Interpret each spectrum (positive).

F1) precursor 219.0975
56.0498 | 16 C3H6N+ / 72.0810 | 29 C4H10N+ / 74.0602 | 100 C3H8NO+ / 84.0444 | 21 C4H6NO+ / 84.0808 | 59 C5H10N+ / 86.0965 | 33 C5H12N+ / 100.0753 | 15 C5H10NO+ / 101.0597 | 30 C5H9O2+ / 118.0860 | 29 C5H12NO2+ / 129.1016 | 21 C6H13N2O+ (loss of C2H2O4) / 130.0864 | 28 C6H12NO2+ (loss of C2H3NO3) / 148.0600 | 30 C5H10NO4+ (loss of C3H5NO) / 173.1280 | 20 / 200.1277 | 19
Annotation?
Likely formula C8H14N2O5 ([M+H]+, ion C8H15N2O5+). Class: Carboxylic acids and derivatives. (p = 0.97). Elutes at 0.3 min.
Possible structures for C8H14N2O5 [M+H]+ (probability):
12% Alanine glutamate, CC(N)C(=O)NC(CCC(=O)O)C(=O)O
88% other

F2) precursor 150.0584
56.0499 | 100 C3H6N+ (loss of C2H6O2S) / 61.0110 | 37 C2H5S+ (loss of C3H7NO2) / 84.0444 | 8 C4H6NO+ (loss of CH6OS) / 85.0479 | 8 / 87.0263 | 9 C4H7S+ (loss of CH5NO2) / 90.9030 | 19 / 94.0650 | 15 / 100.0243 | 11 / 102.0548 | 26 C4H8NO2+ (loss of CH4S) / 104.0527 | 86 C4H10NS+ (loss of CH2O2) / 122.0597 | 21 / 128.0191 | 25 / 133.0316 | 72 C5H9O2S+ (loss of NH3) / 150.0549 | 61
What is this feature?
Level 3: C5H11NO2S | [M+H]+ | Methionine or isomer | CSCCC(N)C(=O)O. Elutes at 0.4 min.

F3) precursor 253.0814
55.0546 | 25 C4H7+ / 84.0808 | 29 C5H10N+ / 101.0597 | 45 C5H9O2+ / 118.0651 | 26 C8H8N+ / 120.0805 | 28 C8H10N+ / 136.0756 | 33 C8H10NO+ / 137.0458 | 28 / 152.0706 | 51 C8H10NO2+ / 153.0654 | 25 C7H9N2O2+ / 161.0706 | 34 C9H9N2O+ (loss of C2H4O4) / 172.0392 | 37 C10H6NO2+ (loss of CH7NO3) / 207.0752 | 40 C10H11N2O3+ (loss of CH2O2) / 208.0604 | 31 C10H10NO4+ (loss of CH3NO) / 253.0811 | 100 precursor
Best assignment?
Ion formula C11H13N2O5+; adduct and structure open. (p = 0.94). Elutes at 0.4 min.

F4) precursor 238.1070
55.0547 | 20 C4H7+ / 58.0655 | 78 C3H8N+ / 72.0809 | 26 C4H10N+ / 101.0593 | 29 C5H9O2+ / 101.1075 | 27 / 102.0913 | 20 C5H12NO+ / 136.0755 | 22 C8H10NO+ / 138.0546 | 26 C7H8NO2+ / 150.0550 | 33 C8H8NO2+ (loss of C4H8O2) / 176.0704 | 22 C10H10NO2+ (loss of C2H6O2) / 192.0872 | 23 / 192.1023 | 19 C11H14NO2+ (loss of CH2O2) / 220.0961 | 100 C12H14NO3+ (loss of H2O) / 238.1064 | 80 precursor
What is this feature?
Likely formula C12H15NO4 ([M+H]+, ion C12H16NO4+). (p = 0.90). Elutes at 0.5 min.
Possible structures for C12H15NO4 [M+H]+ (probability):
15% 4-(4-carboxybutylamino)benzoic acid, O=C(O)CCCCNc1ccc(C(=O)O)cc1
85% other

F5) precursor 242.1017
55.0547 | 9 C4H7+ / 70.0654 | 100 C4H8N+ / 84.0807 | 81 C5H10N+ / 86.0963 | 20 C5H12N+ / 100.0755 | 78 C5H10NO+ / 101.0596 | 26 C5H9O2+ / 114.0912 | 8 C6H12NO+ / 116.0707 | 17 C5H10NO2+ / 118.0858 | 15 C5H12NO2+ / 129.1019 | 24 / 130.0864 | 9 C6H12NO2+ / 147.1127 | 19 / 208.0965 | 8 / 226.0685 | 18
Identity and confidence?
Ion formula C11H16NO5+; adduct and structure open. (p = 0.93). Elutes at 0.5 min.
Possible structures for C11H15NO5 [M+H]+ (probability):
9% O=C(O)CC=CCC(=O)N1CCCC1C(=O)O (in silico)
6% 2-[[(2E,4E)-hexa-2,4-dienoyl]amino]pentanedioic acid, CC=CC=CC(=O)NC(CCC(=O)O)C(=O)O
85% other

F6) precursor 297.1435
84.0806 | 7 C5H10N+ / 86.0963 | 3 C5H12N+ / 120.0804 | 3 C8H10N+ / 126.0547 | 8 C6H8NO2+ / 179.0815 | 3 C9H11N2O2+ / 192.1015 | 58 C11H14NO2+ / 193.1048 | 4 / 194.1171 | 9 C11H16NO2+ / 210.1124 | 12 C11H16NO3+ (loss of C3H5NO2) / 234.1120 | 3 C13H16NO3+ (loss of CH5NO2) / 255.1331 | 10 C12H19N2O4+ (loss of C2H2O) / 279.1331 | 5 C14H19N2O4+ (loss of H2O) / 280.1161 | 3 / 297.1434 | 100 precursor
Which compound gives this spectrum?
Likely formula C14H20N2O5 ([M+H]+, ion C14H21N2O5+). (p = 0.85). Elutes at 0.5 min.
Possible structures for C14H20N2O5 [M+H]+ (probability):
10% CC(=O)NC(CCCCn1cc(O)c(=O)cc1C)C(=O)O (in silico)
5% CC(=O)NC(CCCCn1ccc(=O)c(O)c1C)C(=O)O (in silico)
3% CC(=O)NC(CCCCNCC(=O)c1ccco1)C(=O)O (in silico)
82% other

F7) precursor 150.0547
72.9373 | 1 / 89.9395 | 1 / 90.9031 | 3 / 95.0491 | 3 C6H7O+ (loss of C2HNO) / 103.0540 | 1 / 107.9499 | 1 / 121.0280 | 1 C7H5O2+ (loss of CH3N) / 122.0193 | 1 / 122.0600 | 14 C7H8NO+ (loss of CO) / 125.9607 | 2 / 130.9663 | 2 / 131.9744 | 1 / 133.0285 | 2 C8H5O2+ (loss of NH3) / 150.0548 | 100 precursor
Best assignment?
Ion formula C8H8NO2+; adduct and structure open. (p = 1.00). Elutes at 0.6 min.

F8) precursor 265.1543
58.9858 | 5 / 101.0597 | 7 C5H9O2+ / 165.1022 | 27 C9H13N2O+ / 172.0983 | 7 C11H12N2+• / 182.1297 | 6 / 219.9849 | 7 / 265.1539 | 100 precursor
Identity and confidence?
Ion formula C14H21N2O3+; adduct and structure open. (p = 0.98). Elutes at 0.7 min.

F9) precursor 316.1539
86.0966 | 7 C5H12N+ / 101.0593 | 7 C5H9O2+ / 156.0369 | 4 / 198.1996 | 5 / 216.1015 | 27 C13H14NO2+ / 216.1223 | 19 C10H18NO4+ / 265.7407 | 4 / 275.7135 | 4 / 285.1354 | 18 C17H19NO3+• / 316.1538 | 100 precursor
Identity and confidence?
Ion formula C18H22NO4+; adduct and structure open. (p = 0.98). Elutes at 1.4 min.

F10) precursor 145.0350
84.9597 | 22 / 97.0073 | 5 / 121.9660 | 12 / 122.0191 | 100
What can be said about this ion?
Unassigned. Elutes at 1.8 min.

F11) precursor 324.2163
53.9517 | 5 / 55.0270 | 5 / 57.9697 | 6 / 70.0657 | 6 C4H8N+ / 101.0598 | 7 C5H9O2+ / 111.0698 | 7 / 185.1901 | 6 C12H25O+ / 207.1122 | 8 / 305.8616 | 7 / 306.2059 | 30 C18H28NO3+ (loss of H2O) / 324.2174 | 100 precursor
What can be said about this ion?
Ion formula C18H30NO4+; adduct and structure open. (p = 0.96). Elutes at 2.1 min.
Possible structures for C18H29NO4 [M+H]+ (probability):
15% CCC(O)c1ccc(OCC(O)CN2CCCCC2)c(OC)c1
85% other

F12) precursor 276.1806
188.1636 | 3 / 198.1496 | 15 / 216.1595 | 100 C11H22NO3+ (loss of C2H4O2) / 217.1631 | 5 / 276.1803 | 39 precursor
Annotation?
Likely formula C13H25NO5 ([M+H]+, ion C13H26NO5+). (p = 0.95). Elutes at 2.3 min.

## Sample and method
Organism: Rattus norvegicus
Mass spectrometer: Q Exactive
Study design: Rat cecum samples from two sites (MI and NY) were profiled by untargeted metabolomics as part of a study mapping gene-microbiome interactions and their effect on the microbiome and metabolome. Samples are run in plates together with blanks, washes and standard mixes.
Material: cecum
Extract: 50% MeOH
Method: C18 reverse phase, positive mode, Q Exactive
Setting: site MI
Project: CMI - SEED - Cecum Metabolomics
